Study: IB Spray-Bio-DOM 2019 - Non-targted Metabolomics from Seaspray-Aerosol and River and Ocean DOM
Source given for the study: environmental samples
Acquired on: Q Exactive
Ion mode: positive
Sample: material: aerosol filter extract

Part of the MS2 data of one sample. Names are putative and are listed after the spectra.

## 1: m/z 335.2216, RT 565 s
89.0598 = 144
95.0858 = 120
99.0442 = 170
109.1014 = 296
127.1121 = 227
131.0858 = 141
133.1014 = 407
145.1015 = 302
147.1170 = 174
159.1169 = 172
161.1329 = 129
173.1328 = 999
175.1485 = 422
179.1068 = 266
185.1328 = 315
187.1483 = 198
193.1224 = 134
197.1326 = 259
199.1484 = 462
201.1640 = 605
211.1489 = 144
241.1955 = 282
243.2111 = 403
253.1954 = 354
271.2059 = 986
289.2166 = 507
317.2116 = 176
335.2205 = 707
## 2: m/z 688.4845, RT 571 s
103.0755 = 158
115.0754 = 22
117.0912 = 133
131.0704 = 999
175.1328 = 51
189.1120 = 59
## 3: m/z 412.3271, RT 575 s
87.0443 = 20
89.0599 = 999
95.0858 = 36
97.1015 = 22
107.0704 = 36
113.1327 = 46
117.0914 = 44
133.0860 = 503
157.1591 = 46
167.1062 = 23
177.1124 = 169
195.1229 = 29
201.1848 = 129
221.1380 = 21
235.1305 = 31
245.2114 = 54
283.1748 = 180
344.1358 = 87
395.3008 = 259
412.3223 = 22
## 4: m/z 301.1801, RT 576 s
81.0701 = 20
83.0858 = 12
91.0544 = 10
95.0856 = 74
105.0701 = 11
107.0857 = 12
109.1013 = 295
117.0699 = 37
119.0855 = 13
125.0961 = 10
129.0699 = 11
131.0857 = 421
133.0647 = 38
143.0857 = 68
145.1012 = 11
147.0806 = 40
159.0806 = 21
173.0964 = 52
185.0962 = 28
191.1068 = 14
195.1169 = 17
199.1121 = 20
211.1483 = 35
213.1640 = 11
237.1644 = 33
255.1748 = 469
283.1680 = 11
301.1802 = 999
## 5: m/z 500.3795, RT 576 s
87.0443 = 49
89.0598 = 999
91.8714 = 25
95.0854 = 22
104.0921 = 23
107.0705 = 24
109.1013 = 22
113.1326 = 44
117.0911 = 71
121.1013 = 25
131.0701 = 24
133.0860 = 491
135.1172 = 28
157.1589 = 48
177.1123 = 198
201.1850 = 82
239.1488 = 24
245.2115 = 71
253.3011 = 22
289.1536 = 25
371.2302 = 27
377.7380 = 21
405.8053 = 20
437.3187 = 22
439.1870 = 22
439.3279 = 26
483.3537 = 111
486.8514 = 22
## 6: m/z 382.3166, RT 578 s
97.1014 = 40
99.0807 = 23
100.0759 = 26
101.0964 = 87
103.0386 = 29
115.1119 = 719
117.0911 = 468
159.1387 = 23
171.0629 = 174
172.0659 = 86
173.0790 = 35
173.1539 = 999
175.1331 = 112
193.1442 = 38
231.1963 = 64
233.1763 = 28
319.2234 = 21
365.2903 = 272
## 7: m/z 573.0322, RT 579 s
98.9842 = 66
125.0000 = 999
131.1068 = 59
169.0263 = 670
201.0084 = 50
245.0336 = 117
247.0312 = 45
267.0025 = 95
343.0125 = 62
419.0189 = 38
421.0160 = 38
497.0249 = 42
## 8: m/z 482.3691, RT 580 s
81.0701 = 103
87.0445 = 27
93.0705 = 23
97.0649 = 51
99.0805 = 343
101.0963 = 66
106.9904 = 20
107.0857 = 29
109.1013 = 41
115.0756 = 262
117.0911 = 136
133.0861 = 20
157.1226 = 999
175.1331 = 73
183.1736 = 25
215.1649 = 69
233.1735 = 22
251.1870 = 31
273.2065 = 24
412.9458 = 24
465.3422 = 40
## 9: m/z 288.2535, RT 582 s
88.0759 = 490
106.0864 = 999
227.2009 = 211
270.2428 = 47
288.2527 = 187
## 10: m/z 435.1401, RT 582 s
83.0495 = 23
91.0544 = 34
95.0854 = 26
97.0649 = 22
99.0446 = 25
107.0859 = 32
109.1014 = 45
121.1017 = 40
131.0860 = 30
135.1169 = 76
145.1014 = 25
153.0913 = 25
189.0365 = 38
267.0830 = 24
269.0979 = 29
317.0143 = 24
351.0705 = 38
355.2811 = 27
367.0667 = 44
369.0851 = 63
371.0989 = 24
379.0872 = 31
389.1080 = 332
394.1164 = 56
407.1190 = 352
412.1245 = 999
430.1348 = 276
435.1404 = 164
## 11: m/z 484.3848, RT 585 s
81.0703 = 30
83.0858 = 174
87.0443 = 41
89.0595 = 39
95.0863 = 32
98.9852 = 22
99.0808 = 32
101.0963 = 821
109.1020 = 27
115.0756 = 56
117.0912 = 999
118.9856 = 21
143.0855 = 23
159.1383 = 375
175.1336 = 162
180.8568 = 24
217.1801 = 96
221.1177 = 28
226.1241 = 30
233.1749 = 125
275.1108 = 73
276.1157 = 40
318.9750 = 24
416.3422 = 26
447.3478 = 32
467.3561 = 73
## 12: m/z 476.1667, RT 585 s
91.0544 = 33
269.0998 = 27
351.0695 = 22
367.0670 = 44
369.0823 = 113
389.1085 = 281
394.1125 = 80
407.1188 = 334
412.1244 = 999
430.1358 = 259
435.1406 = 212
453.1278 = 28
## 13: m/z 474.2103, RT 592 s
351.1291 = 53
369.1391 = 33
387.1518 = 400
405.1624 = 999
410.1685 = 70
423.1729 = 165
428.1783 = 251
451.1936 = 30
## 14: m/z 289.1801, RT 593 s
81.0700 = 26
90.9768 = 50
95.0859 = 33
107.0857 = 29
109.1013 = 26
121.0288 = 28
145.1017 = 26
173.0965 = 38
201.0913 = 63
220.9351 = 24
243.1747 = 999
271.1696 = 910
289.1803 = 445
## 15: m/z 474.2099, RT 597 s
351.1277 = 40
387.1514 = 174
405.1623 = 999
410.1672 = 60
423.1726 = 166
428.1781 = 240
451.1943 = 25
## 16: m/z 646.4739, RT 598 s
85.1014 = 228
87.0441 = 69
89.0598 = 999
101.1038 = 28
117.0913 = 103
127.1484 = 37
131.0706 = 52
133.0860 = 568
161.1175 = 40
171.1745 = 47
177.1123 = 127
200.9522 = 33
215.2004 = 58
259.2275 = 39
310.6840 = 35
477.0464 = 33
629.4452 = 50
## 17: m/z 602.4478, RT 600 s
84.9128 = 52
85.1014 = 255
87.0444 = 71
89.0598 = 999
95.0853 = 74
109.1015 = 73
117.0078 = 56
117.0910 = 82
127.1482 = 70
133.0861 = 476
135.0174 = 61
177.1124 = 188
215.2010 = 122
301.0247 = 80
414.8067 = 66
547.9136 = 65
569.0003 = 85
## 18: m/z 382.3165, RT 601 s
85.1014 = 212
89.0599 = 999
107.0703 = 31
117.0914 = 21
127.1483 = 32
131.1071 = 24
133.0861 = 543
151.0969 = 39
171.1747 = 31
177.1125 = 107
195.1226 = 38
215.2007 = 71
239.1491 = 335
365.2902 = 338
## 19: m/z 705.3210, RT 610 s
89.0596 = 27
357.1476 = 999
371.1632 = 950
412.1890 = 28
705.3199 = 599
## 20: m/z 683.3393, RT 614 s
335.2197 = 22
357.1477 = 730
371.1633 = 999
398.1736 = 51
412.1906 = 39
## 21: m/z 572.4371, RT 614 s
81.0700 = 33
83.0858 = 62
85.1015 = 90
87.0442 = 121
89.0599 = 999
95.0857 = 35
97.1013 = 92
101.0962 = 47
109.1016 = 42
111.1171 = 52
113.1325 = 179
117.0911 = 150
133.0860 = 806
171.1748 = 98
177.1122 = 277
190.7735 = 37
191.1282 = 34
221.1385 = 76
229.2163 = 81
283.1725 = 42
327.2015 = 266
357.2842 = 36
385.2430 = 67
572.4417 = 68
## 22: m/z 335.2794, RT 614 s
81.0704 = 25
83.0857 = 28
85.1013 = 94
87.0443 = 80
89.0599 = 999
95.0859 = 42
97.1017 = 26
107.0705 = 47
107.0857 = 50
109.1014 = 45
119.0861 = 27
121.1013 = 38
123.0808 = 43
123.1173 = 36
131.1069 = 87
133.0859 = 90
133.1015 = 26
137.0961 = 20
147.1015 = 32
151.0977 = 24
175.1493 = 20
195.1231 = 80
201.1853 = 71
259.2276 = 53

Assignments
1 (335.2216): Likely formula C20H30O4 ([M+H]+, ion C20H31O4+).
Peaks:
- 95.0858 = C7H11+
- 99.0442 = C5H7O2+
- 109.1014 = C8H13+
- 127.1121 = C8H15O+
- 131.0858 = C10H11+
- 133.1014 = C10H13+
- 145.1015 = C11H13+
- 147.1170 = C11H15+
- 159.1169 = C12H15+
- 161.1329 = C12H17+
- 173.1328 = C13H17+
- 175.1485 = C13H19+
- 179.1068 = C11H15O2+
- 185.1328 = C14H17+
- 187.1483 = C14H19+
- 193.1224 = C12H17O2+
- 199.1484 = C15H19+
- 201.1640 = C15H21+
- 241.1955 = C18H25+
- 243.2111 = C18H27+
- 253.1954 = C19H25+
- 271.2059 = C19H27O+
- 289.2166 = C19H29O2+
- 317.2116 = C20H29O3+
- 335.2205 = C20H31O4+ precursor
2 (688.4845): Likely formula C33H66O13 ([M+NH4]+, ion C33H70NO13+).
Candidates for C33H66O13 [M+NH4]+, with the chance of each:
- 0.12 CC(O)COC(C)COC(C)COC(C)COC(C)COC(C)COC(C)COC(C)COC(C)COC(C)COC(C)C(=O)O (in silico)
- 0.06 CC(O)COC(C)COC(C)COC(C)COC(C)COC(C)COC(C)COC(C)COC(C)COC(C)COCCC(=O)O
- 0.82 something else
Peaks:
- 103.0755 = C5H11O2+
- 117.0912 = C6H13O2+
- 131.0704 = C6H11O3+
- 175.1328 = C9H19O3+
- 189.1120 = C9H17O4+
3 (412.3271): Likely formula C20H42O7 ([M+NH4]+, ion C20H46NO7+).
Candidates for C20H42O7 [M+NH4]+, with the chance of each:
- 0.38 CCCCCCCCOCCOCCOCCOCCOCCOCCO
- 0.04 CCCCC(CC)COCCOCCOCCOCCOCCOCCO
- 0.58 something else
Peaks:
- 89.0599 = C4H9O2+
- 113.1327 = C8H17+
- 117.0914 = C6H13O2+
- 133.0860 = C6H13O3+
- 157.1591 = C10H21O+
- 177.1124 = C8H17O4+
- 201.1848 = C12H25O2+
- 283.1748 = C12H27O7+
- 395.3008 = C20H43O7+
4 (301.1801): Likely formula C19H24O3 ([M+H]+, ion C19H25O3+).
Candidates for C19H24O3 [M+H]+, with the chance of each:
- 0.49 Angustanoic acid G, CC(=O)c1ccc2c(c1)CCC1C(C)(C(=O)O)CCCC21C
- 0.51 something else
Peaks:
- 81.0701 = C6H9+
- 95.0856 = C7H11+
- 109.1013 = C8H13+
- 117.0699 = C9H9+
- 131.0857 = C10H11+
- 133.0647 = C9H9O+
- 143.0857 = C11H11+
- 147.0806 = C10H11O+
- 159.0806 = C11H11O+
- 173.0964 = C12H13O+
- 185.0962 = C13H13O+
- 199.1121 = C14H15O+
- 211.1483 = C16H19+
- 237.1644 = C18H21+
- 255.1748 = C18H23O+
- 301.1802 = C19H25O3+ precursor
5 (500.3795): Likely formula C24H50O9 ([M+NH4]+, ion C24H54NO9+).
Candidates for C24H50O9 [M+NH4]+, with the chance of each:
- 0.47 CCCCCCCCOCCOCCOCCOCCOCCOCCOCCOCCO
- 0.05 CCCCC(CC)COCCOCCOCCOCCOCCOCCOCCOCCO
- 0.48 something else
Peaks:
- 87.0443 = C4H7O2+
- 89.0598 = C4H9O2+
- 113.1326 = C8H17+
- 117.0911 = C6H13O2+
- 133.0860 = C6H13O3+
- 157.1589 = C10H21O+
- 177.1123 = C8H17O4+
- 201.1850 = C12H25O2+
- 245.2115 = C14H29O3+
- 483.3537 = C24H51O9+
6 (382.3166): Likely formula C19H40O6 ([M+NH4]+, ion C19H44NO6+).
Peaks:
- 97.1014 = C7H13+
- 101.0964 = C6H13O+
- 115.1119 = C7H15O+
- 117.0911 = C6H13O2+
- 173.1539 = C10H21O2+
- 175.1331 = C9H19O3+
- 365.2903 = C19H41O6+
7 (573.0322): Not annotated.
8 (482.3691): Likely formula C24H48O8 ([M+NH4]+, ion C24H52NO8+).
Candidates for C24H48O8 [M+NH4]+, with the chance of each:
- 0.16 C=CCOCC(C)OCC(C)OCC(C)OCC(C)OCC(C)OCC(C)OCC(C)O (in silico)
- 0.05 1,5,9,13,17,21,25,29-octaoxacyclodotriacontane, C1COCCCOCCCOCCCOCCCOCCCOCCCOCCCOC1
- 0.05 CCC(C)(C)C(=O)OCCCOCCCOCCCOCCCOCCCOCCCO
- 0.74 something else
Peaks:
- 81.0701 = C6H9+
- 97.0649 = C6H9O+
- 99.0805 = C6H11O+
- 101.0963 = C6H13O+
- 109.1013 = C8H13+
- 115.0756 = C6H11O2+
- 117.0911 = C6H13O2+
- 157.1226 = C9H17O2+
- 175.1331 = C9H19O3+
- 215.1649 = C12H23O3+
9 (288.2535): Lauryl diethanolamide, CCCCCCCCCCCC(=O)N(CCO)CCO or a close isomer (C16H33NO3, [M+H]+).
Candidates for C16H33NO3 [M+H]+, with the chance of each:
- 0.16 Lauryl diethanolamide, CCCCCCCCCCCC(=O)N(CCO)CCO
- 0.84 something else
Peaks:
- 88.0759 = C4H10NO+
- 106.0864 = C4H12NO2+
- 227.2009 = C14H27O2+
- 270.2428 = C16H32NO2+
- 288.2527 = C16H34NO3+ precursor
10 (435.1401): Unassigned.
11 (484.3848): Likely formula C24H50O8 ([M+NH4]+, ion C24H54NO8+). Class: Organooxygen compounds.
Candidates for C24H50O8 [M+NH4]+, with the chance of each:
- 0.20 CCCOC(C)COC(C)COC(C)COC(C)COC(C)COC(C)COC(C)CO
- 0.14 CC(O)COC(C)COC(C)COC(C)COC(C)COC(C)COC(C)COC(C)C (in silico)
- 0.66 something else
Peaks:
- 83.0858 = C6H11+
- 87.0443 = C4H7O2+
- 101.0963 = C6H13O+
- 115.0756 = C6H11O2+
- 117.0912 = C6H13O2+
- 159.1383 = C9H19O2+
- 175.1336 = C9H19O3+
- 217.1801 = C12H25O3+
- 233.1749 = C12H25O4+
12 (476.1667): Unassigned.
13 (474.2103): No annotation.
14 (289.1801): Likely formula C18H24O3 ([M+H]+, ion C18H25O3+).
Peaks:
- 201.0913 = C13H13O2+
- 243.1747 = C17H23O+
- 271.1696 = C18H23O2+
- 289.1803 = C18H25O3+ precursor
15 (474.2099): Not annotated.
16 (646.4739): Level 3: related to the [M+NH4]+ ion of Polidocanol, CCCCCCCCCCCCOCCOCCOCCOCCOCCOCCOCCOCCOCCO, with +CH2O2 (+46.0055 Da). (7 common, 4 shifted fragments) Formula C31H64O12, [M+NH4]+. The scaffold is a hypothesis.
Peaks:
- 85.1014 = C6H13+
- 87.0441 = C4H7O2+
- 89.0598 = C4H9O2+
- 117.0913 = C6H13O2+
- 127.1484 = C9H19+
- 131.0706 = C6H11O3+
- 133.0860 = C6H13O3+
- 161.1175 = C8H17O3+
- 177.1123 = C8H17O4+
- 215.2004 = C13H27O2+
- 259.2275 = C15H31O3+
17 (602.4478): Likely formula C29H60O11 ([M+NH4]+, ion C29H64NO11+). Class: Organooxygen compounds.
Candidates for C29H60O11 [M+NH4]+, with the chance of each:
- 0.26 CCCCCCCCCOCCOCCOCCOCCOCCOCCOCCOCCOCCOCCO
- 0.74 something else
Peaks:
- 85.1014 = C6H13+
- 87.0444 = C4H7O2+
- 89.0598 = C4H9O2+
- 95.0853 = C7H11+
- 109.1015 = C8H13+
- 117.0910 = C6H13O2+
- 127.1482 = C9H19+
- 133.0861 = C6H13O3+
- 177.1124 = C8H17O4+
- 215.2010 = C13H27O2+
18 (382.3165): Likely formula C19H40O6 ([M+NH4]+, ion C19H44NO6+).
Candidates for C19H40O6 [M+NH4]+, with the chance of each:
- 0.30 3,6,9,12,15-Pentaoxatetracosan-1-ol, CCCCCCCCCOCCOCCOCCOCCOCCO
- 0.05 CC(C)CCCCCCOCCOCCOCCOCCOCCO
- 0.03 CCCCCC(C)CCOCCOCCOCCOCCOCCO
- 0.62 something else
Peaks:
- 85.1014 = C6H13+
- 89.0599 = C4H9O2+
- 133.0861 = C6H13O3+
- 177.1125 = C8H17O4+
- 239.1491 = C10H23O6+
- 365.2902 = C19H41O6+
19 (705.3210): No annotation.
20 (683.3393): Unassigned.
21 (572.4371): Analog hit: Polidocanol | CCCCCCCCCCCCOCCOCCOCCOCCOCCOCCOCCOCCOCCO | [M+NH4]+ | delta -28.0313 | -C2H4. 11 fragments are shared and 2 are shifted. That gives C28H58O10 ([M+NH4]+). The link is tentative.
Peaks:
- 83.0858 = C6H11+
- 85.1015 = C6H13+
- 87.0442 = C4H7O2+
- 89.0599 = C4H9O2+
- 97.1013 = C7H13+
- 111.1171 = C8H15+
- 113.1325 = C8H17+
- 117.0911 = C6H13O2+
- 133.0860 = C6H13O3+
- 177.1122 = C8H17O4+
- 221.1385 = C10H21O5+
- 229.2163 = C14H29O2+
- 327.2015 = C14H31O8+
- 572.4417 = C28H62NO10+ precursor
22 (335.2794): Likely formula C18H38O5 ([M+H]+, ion C18H39O5+).
Candidates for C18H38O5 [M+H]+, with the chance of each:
- 0.30 2-[2-[2-(2-decoxyethoxy)ethoxy]ethoxy]ethanol, CCCCCCCCCCOCCOCCOCCOCCO
- 0.07 2-[2-[2-[2-(3-methylnonoxy)ethoxy]ethoxy]ethoxy]ethanol, CCCCCCC(C)CCOCCOCCOCCOCCO
- 0.06 2-[2-[2-[2-(8-methylnonoxy)ethoxy]ethoxy]ethoxy]ethanol, CC(C)CCCCCCCOCCOCCOCCOCCO
- 0.03 2-[2-[2-[2-(7-methylnonoxy)ethoxy]ethoxy]ethoxy]ethanol, CCC(C)CCCCCCOCCOCCOCCOCCO
- 0.54 something else
Peaks:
- 85.1013 = C6H13+
- 87.0443 = C4H7O2+
- 95.0859 = C7H11+
- 107.0705 = C4H11O3+
- 107.0857 = C8H11+
- 109.1014 = C8H13+
- 123.0808 = C8H11O+
- 131.1069 = C7H15O2+
- 195.1231 = C8H19O5+
- 201.1853 = C12H25O2+
- 259.2276 = C15H31O3+
